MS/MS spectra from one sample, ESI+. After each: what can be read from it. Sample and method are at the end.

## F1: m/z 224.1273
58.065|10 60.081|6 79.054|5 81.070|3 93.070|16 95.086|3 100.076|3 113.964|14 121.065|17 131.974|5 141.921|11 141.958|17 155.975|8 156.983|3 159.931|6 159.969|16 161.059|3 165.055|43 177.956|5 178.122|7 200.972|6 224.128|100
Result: Ion formula C12H18NO3+; adduct and structure open. Retention time: 202 s.
Peaks: 58.065 C3H8N+ | 60.081 C3H10N+ | 79.054 C6H7+ | 81.070 C6H9+ | 93.070 C7H9+ | 95.086 C7H11+ | 100.076 C5H10NO+ | 121.065 C8H9O+ | 161.059 C10H9O2+ (C2H9NO lost) | 165.055 C9H9O3+ (C3H9N lost) | 178.122 C11H16NO+ (CH2O2 lost) | 224.128 precursor

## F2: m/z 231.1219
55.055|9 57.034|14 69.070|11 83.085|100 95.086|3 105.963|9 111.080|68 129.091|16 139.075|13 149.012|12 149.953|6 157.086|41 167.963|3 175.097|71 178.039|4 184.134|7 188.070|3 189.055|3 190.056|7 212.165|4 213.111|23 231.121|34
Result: Ion formula C11H19O5+; adduct and structure open. Retention time: 201 s.
Ranked candidates for C11H18O5 [M+H]+: 8-(oxiran-2-ylmethoxy)-8-oxooctanoic acid, O=C(O)CCCCCCC(=O)OCC1CO1, p=24% | O=C1CCCCCCC(=O)OC(CO)CO1 (in silico), p=3% | other, p=73%
Peaks: 55.055 C4H7+ | 57.034 C3H5O+ | 69.070 C5H9+ | 83.085 C6H11+ | 111.080 C7H11O+ | 129.091 C7H13O2+ | 139.075 C8H11O2+ (C3H8O3 lost) | 157.086 C8H13O3+ (C3H6O2 lost) | 175.097 C8H15O4+ (C3H4O lost) | 213.111 C11H17O4+ (H2O lost) | 231.121 precursor

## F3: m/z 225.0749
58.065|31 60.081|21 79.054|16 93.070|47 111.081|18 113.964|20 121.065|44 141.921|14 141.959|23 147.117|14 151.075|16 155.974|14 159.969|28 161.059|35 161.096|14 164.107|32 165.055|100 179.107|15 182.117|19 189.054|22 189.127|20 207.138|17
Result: Ion formula C11H13O5+; adduct and structure open. Retention time: 202 s.
Peaks: 79.054 C6H7+ | 93.070 C7H9+ | 111.081 C7H11O+ | 121.065 C8H9O+ | 151.075 C9H11O2+ (C2H2O3 lost) | 161.059 C10H9O2+ (CH2O2 + H2O lost) | 165.055 C9H9O3+ (C2H4O2 lost) | 189.054 C11H9O3+ (2 H2O lost)

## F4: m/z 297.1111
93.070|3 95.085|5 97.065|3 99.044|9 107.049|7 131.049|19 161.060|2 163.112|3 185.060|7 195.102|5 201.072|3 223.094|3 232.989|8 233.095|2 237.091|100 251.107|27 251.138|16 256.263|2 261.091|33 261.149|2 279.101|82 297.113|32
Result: Ion formula C18H17O4+; adduct and structure open. Retention time: 203 s.
Peaks: 95.085 C7H11+ | 99.044 C5H7O2+ | 107.049 C7H7O+ | 131.049 C9H7O+ | 185.060 C12H9O2+ | 237.091 C16H13O2+ (C2H4O2 lost) | 251.107 C17H15O2+ (CH2O2 lost) | 261.091 C18H13O2+ (2 H2O lost) | 279.101 C18H15O3+ (H2O lost) | 297.113 precursor

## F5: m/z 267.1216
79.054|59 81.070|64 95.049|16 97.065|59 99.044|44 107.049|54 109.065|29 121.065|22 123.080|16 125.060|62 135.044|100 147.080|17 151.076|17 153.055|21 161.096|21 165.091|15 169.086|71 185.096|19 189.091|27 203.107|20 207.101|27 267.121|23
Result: Ion formula C14H19O5+; adduct and structure open. Retention time: 203 s.
Peaks: 79.054 C6H7+ | 81.070 C6H9+ | 95.049 C6H7O+ | 97.065 C6H9O+ | 99.044 C5H7O2+ | 107.049 C7H7O+ | 109.065 C7H9O+ | 121.065 C8H9O+ | 123.080 C8H11O+ | 125.060 C7H9O2+ | 135.044 C8H7O2+ | 147.080 C10H11O+ | 151.076 C9H11O2+ | 153.055 C8H9O3+ | 161.096 C11H13O+ | 165.091 C10H13O2+ | 169.086 C9H13O3+ (C5H6O2 lost) | 185.096 C13H13O+ (CH6O4 lost) | 189.091 C12H13O2+ (C2H6O3 lost) | 203.107 C13H15O2+ (CH2O2 + H2O lost) | 207.101 C12H15O3+ (C2H4O2 lost) | 267.121 precursor

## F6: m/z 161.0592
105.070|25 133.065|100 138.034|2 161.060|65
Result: Ion formula C10H9O2+; adduct and structure open. Retention time: 202 s.
Peaks: 105.070 C8H9+ (C2O2 lost) | 133.065 C9H9O+ (CO lost) | 161.060 precursor

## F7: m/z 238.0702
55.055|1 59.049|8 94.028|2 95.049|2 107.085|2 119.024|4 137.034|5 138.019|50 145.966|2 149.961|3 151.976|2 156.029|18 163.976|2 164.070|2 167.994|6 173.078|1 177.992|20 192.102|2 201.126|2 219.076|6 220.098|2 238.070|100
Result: Ion formula C11H12NO5+; adduct and structure open. This ion alone may not settle the call. Retention time: 201 s.
Peaks: 59.049 C3H7O+ | 138.019 C6H4NO3+ | 156.029 C6H6NO4+ (C5H6O lost) | 238.070 precursor

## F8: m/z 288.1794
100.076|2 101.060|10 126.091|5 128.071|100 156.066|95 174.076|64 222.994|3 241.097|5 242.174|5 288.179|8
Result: Ion C14H26NO5+, likely [M+H]+ of C14H25NO5; structure open. Retention time: 205 s.
Peaks: 101.060 C5H9O2+ | 126.091 C7H12NO+ | 128.071 C6H10NO2+ | 156.066 C7H10NO3+ | 174.076 C7H12NO4+ | 242.174 C13H24NO3+ (CH2O2 lost) | 288.179 precursor

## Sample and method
Sample origin: Ovis aries
Instrument: Q Exactive
Study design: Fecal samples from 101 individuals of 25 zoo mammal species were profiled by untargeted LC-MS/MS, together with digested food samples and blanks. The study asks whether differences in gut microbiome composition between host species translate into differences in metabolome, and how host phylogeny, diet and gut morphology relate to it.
Sample metadata: method: LC-MS/MS, Q Exactive, DDA; material: feces; extract: 50% methanol
Project: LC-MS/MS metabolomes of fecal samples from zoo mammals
Keywords: Feces
